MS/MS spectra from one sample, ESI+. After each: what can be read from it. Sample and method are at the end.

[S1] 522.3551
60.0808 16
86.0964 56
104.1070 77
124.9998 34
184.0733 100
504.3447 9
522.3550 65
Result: Lipid: LPC 18:1 (C26H52NO7P, [M+H]+). Double-bond position and branching are not determined.
Annotated peaks: m/z 522.3550 C26H53NO7P+ precursor; m/z 504.3447 C26H51NO6P+ (H2O lost); m/z 184.0733 C5H15NO4P+; m/z 124.9998 C2H6O4P+; m/z 104.1070 C5H14NO+; m/z 86.0964 C5H12N+; m/z 60.0808 C3H10N+

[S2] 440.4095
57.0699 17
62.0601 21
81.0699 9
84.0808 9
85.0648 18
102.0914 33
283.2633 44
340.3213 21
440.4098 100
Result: Likely formula C27H53NO3 ([M+H]+, ion C27H54NO3+). Likely class: Fatty Acyls. Estimated probability 0.96.
Chance of each structure for C27H53NO3 [M+H]+: CCCCCCCCCCCCCCCC(=O)OCCN1C(C)(C)CC(O)CC1(C)C (in silico) 0.20; not listed 0.80
Annotated peaks: m/z 440.4098 C27H54NO3+ precursor; m/z 340.3213 C21H42NO2+ (C6H12O lost); m/z 283.2633 C18H35O2+ (C9H19NO lost); m/z 102.0914 C5H12NO+; m/z 85.0648 C5H9O+; m/z 84.0808 C5H10N+; m/z 81.0699 C6H9+; m/z 62.0601 C2H8NO+; m/z 57.0699 C4H9+

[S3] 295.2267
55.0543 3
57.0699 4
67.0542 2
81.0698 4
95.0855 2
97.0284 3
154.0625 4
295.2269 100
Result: Likely formula C18H30O3 ([M+H]+, ion C18H31O3+). Estimated probability 0.95.
Annotated peaks: m/z 295.2269 C18H31O3+ precursor; m/z 154.0625 C8H10O3+•; m/z 97.0284 C5H5O2+ (C13H26O lost); m/z 95.0855 C7H11+; m/z 81.0698 C6H9+; m/z 67.0542 C5H7+; m/z 57.0699 C4H9+; m/z 55.0543 C4H7+

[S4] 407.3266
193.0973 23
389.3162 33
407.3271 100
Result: Composition C24H43N2O3+; not identified further. Estimated probability 0.99.
Annotated peaks: m/z 407.3271 C24H43N2O3+ precursor; m/z 389.3162 C24H41N2O2+ (H2O lost); m/z 193.0973 C10H13N2O2+

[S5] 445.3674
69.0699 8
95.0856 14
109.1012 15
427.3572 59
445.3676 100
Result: Composition C29H49O3+; not identified further. Estimated probability 0.99.
Chance of each structure for C29H48O3 [M+H]+: 4alpha-carboxy-4beta-methyl-5alpha-cholest-8-en-3beta-ol, CC(C)CCCC(C)C1CCC2C3=C(CCC21C)C1(C)CCC(O)C(C)(C(=O)O)C1CC3 0.39; not listed 0.61
Annotated peaks: m/z 445.3676 C29H49O3+ precursor; m/z 427.3572 C29H47O2+ (H2O lost); m/z 109.1012 C8H13+; m/z 95.0856 C7H11+; m/z 69.0699 C5H9+

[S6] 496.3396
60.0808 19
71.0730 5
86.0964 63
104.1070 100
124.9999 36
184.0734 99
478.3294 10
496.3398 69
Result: lysophosphatidylcholine; LPC 16:0; C24H50NO7P; [M+H]+.
Annotated peaks: m/z 496.3398 C24H51NO7P+ precursor; m/z 478.3294 C24H49NO6P+ (H2O lost); m/z 184.0734 C5H15NO4P+; m/z 124.9999 C2H6O4P+; m/z 104.1070 C5H14NO+; m/z 86.0964 C5H12N+; m/z 60.0808 C3H10N+

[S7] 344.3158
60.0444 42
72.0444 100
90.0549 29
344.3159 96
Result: Composition C20H42NO3+; not identified further. Estimated probability 0.98.
Annotated peaks: m/z 344.3159 C20H42NO3+ precursor; m/z 90.0549 C3H8NO2+; m/z 72.0444 C3H6NO+; m/z 60.0444 C2H6NO+

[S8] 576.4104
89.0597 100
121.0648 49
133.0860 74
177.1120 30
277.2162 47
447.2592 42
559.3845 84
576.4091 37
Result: Composition C30H58NO9+; not identified further. Likely class: Benzene and substituted derivatives. Estimated probability 0.99.
Annotated peaks: m/z 576.4091 C30H58NO9+ precursor; m/z 559.3845 C30H55O9+ (NH3 lost); m/z 447.2592 C22H39O9+ (C8H19N lost); m/z 277.2162 C18H29O2+; m/z 177.1120 C8H17O4+; m/z 133.0860 C6H13O3+; m/z 121.0648 C8H9O+; m/z 89.0597 C4H9O2+

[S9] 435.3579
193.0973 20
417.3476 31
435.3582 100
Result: Composition C26H47N2O3+; not identified further. Estimated probability 0.99.
Annotated peaks: m/z 435.3582 C26H47N2O3+ precursor; m/z 417.3476 C26H45N2O2+ (H2O lost); m/z 193.0973 C10H13N2O2+

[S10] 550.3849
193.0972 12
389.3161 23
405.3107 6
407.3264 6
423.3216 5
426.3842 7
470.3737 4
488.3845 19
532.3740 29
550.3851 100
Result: Best ion formula, uncertain: C30H52N3O6+. Estimated probability 0.79.
Chance of each structure for C30H51N3O6 [M+H]+: COCCCOc1cc(CC(CC(N)C(O)CC(C(=O)NCC2CCC(=O)N2)C(C)C)C(C)C)ccc1OC 0.16; not listed 0.84
Annotated peaks: m/z 550.3851 C30H52N3O6+ precursor; m/z 532.3740 C30H50N3O5+ (H2O lost); m/z 488.3845 C29H50N3O3+ (CH2O3 lost); m/z 470.3737 C29H48N3O2+ (CH4O4 lost); m/z 426.3842 C28H48N3+ (C2H4O6 lost); m/z 423.3216 C24H43N2O4+ (C6H9NO2 lost); m/z 407.3264 C24H43N2O3+ (C6H9NO3 lost); m/z 405.3107 C24H41N2O3+ (C6H11NO3 lost); m/z 389.3161 C24H41N2O2+ (C6H11NO4 lost); m/z 193.0972 C10H13N2O2+

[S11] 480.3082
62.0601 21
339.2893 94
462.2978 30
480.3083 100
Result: Likely formula C23H46NO7P ([M+H]+, ion C23H47NO7P+). Likely class: Glycerophospholipids. Estimated probability 0.98.
Annotated peaks: m/z 480.3083 C23H47NO7P+ precursor; m/z 462.2978 C23H45NO6P+ (H2O lost); m/z 339.2893 C21H39O3+ (C2H8NO4P lost); m/z 62.0601 C2H8NO+

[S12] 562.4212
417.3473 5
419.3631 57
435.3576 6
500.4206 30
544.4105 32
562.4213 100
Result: Best ion formula, uncertain: C32H56N3O5+. Estimated probability 0.61.
Chance of each structure for C32H55N3O5 [M+H]+: CC(=O)NCCCCNC1CCC2(C)C(C1)CC(O)C1C2CCC2(C)C(C(C)CCC(=O)NCC(=O)O)CCC12 0.11; CC1C(O)CCC2CC(CCCC3C#CCC4CC(C)(CCN4)NCC(O)(CC(=O)O)CCC(CO)C3)CCN21 (in silico) 0.05; not listed 0.84
Annotated peaks: m/z 562.4213 C32H56N3O5+ precursor; m/z 544.4105 C32H54N3O4+ (H2O lost); m/z 500.4206 C31H54N3O2+ (CH2O3 lost); m/z 435.3576 C26H47N2O3+ (C6H9NO2 lost); m/z 419.3631 C26H47N2O2+ (C6H9NO3 lost); m/z 417.3473 C26H45N2O2+ (C6H11NO3 lost)

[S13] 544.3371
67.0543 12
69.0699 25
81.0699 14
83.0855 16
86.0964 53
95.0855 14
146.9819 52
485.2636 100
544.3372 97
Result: Likely formula C26H52NO7P ([M+Na]+, ion C26H52NNaO7P+). Likely class: Glycerophospholipids. Estimated probability 0.99.
Annotated peaks: m/z 544.3372 C26H52NNaO7P+ precursor; m/z 485.2636 C23H43NaO7P+ (C3H9N lost); m/z 146.9819 C2H5NaO4P+; m/z 95.0855 C7H11+; m/z 86.0964 C5H12N+; m/z 83.0855 C6H11+; m/z 81.0699 C6H9+; m/z 69.0699 C5H9+; m/z 67.0543 C5H7+

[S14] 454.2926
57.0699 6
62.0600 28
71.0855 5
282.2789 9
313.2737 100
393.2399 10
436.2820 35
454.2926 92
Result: Lipid: LPE 16:0 (C21H44NO7P, [M+H]+). Branching and the place of the chain on the backbone are not determined.
Annotated peaks: m/z 454.2926 C21H45NO7P+ precursor; m/z 436.2820 C21H43NO6P+ (H2O lost); m/z 393.2399 C19H38O6P+ (C2H7NO lost); m/z 313.2737 C19H37O3+ (C2H8NO4P lost); m/z 282.2789 C18H36NO+ (C3H9O6P lost); m/z 71.0855 C5H11+; m/z 62.0600 C2H8NO+; m/z 57.0699 C4H9+

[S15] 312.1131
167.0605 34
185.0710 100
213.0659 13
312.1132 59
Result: Likely formula C20H13N3O ([M+H]+, ion C20H14N3O+). Estimated probability 0.99.
Chance of each structure for C20H13N3O [M+H]+: (1H-Indol-3-yl)(9H-pyrido[3,4-b]indol-1-yl)methanone, O=C(c1c[nH]c2ccccc12)c1nccc2c1[nH]c1ccccc12 0.16; Marinoquinoline F, O=C(c1c[nH]c2ccccc12)c1nc2ccccc2c2cc[nH]c12 0.10; not listed 0.74
Annotated peaks: m/z 312.1132 C20H14N3O+ precursor; m/z 185.0710 C11H9N2O+ (C9H5N lost); m/z 167.0605 C11H7N2+ (C9H7NO lost)

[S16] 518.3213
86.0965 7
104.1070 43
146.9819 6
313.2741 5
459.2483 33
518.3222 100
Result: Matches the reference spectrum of LPC 16:0: C24H50NO7P, ion [M+Na]+. Branching and the place of the chain on the backbone are not determined. Class: lysophosphatidylcholine. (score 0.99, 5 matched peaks).
Annotated peaks: m/z 518.3222 C24H50NNaO7P+ precursor; m/z 459.2483 C21H41NaO7P+ (C3H9N lost); m/z 313.2741 C19H37O3+; m/z 146.9819 C2H5NaO4P+; m/z 104.1070 C5H14NO+; m/z 86.0965 C5H12N+

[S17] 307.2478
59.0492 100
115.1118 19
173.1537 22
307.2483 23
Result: Likely formula C16H34O5 ([M+H]+, ion C16H35O5+). Likely class: Organooxygen compounds. Estimated probability 0.99.
Chance of each structure for C16H34O5 [M+H]+: CCCCOCC(C)OCC(C)OCC(C)OCC(C)O 0.30; 3-[3-[3-(3-butoxypropoxy)propoxy]propoxy]propan-1-ol, CCCCOCCCOCCCOCCCOCCCO 0.24; 2-[2-[2-(2-butoxypropoxy)propoxy]propoxy]propan-1-ol, CCCCOC(C)COC(C)COC(C)COC(C)CO 0.05; not listed 0.41
Annotated peaks: m/z 307.2483 C16H35O5+ precursor; m/z 173.1537 C10H21O2+ (C6H14O3 lost); m/z 115.1118 C7H15O+ (C9H20O4 lost); m/z 59.0492 C3H7O+

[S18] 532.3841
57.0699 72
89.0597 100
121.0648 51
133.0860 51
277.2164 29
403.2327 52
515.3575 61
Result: Composition C28H54NO8+; not identified further. Likely class: Benzene and substituted derivatives. Estimated probability 1.00.
Annotated peaks: m/z 515.3575 C28H51O8+ (NH3 lost); m/z 403.2327 C20H35O8+ (C8H19N lost); m/z 277.2164 C18H29O2+; m/z 121.0648 C8H9O+; m/z 57.0699 C4H9+

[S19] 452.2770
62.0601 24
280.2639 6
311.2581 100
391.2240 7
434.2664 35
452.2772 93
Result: lysophosphatidylethanolamine; LPE 16:1; C21H42NO7P; [M+H]+. The chain is known only by its carbons and double bonds.
Annotated peaks: m/z 452.2772 C21H43NO7P+ precursor; m/z 434.2664 C21H41NO6P+ (H2O lost); m/z 391.2240 C19H36O6P+ (C2H7NO lost); m/z 311.2581 C19H35O3+ (C2H8NO4P lost); m/z 280.2639 C18H34NO+ (C3H9O6P lost); m/z 62.0601 C2H8NO+

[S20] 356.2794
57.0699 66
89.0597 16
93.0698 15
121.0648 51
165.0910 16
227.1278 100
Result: Composition C20H38NO4+; not identified further. Likely class: Benzene and substituted derivatives. Estimated probability 1.00.
Annotated peaks: m/z 227.1278 C12H19O4+ (C8H19N lost); m/z 165.0910 C10H13O2+ (C10H25NO2 lost); m/z 121.0648 C8H9O+; m/z 93.0698 C7H9+; m/z 57.0699 C4H9+
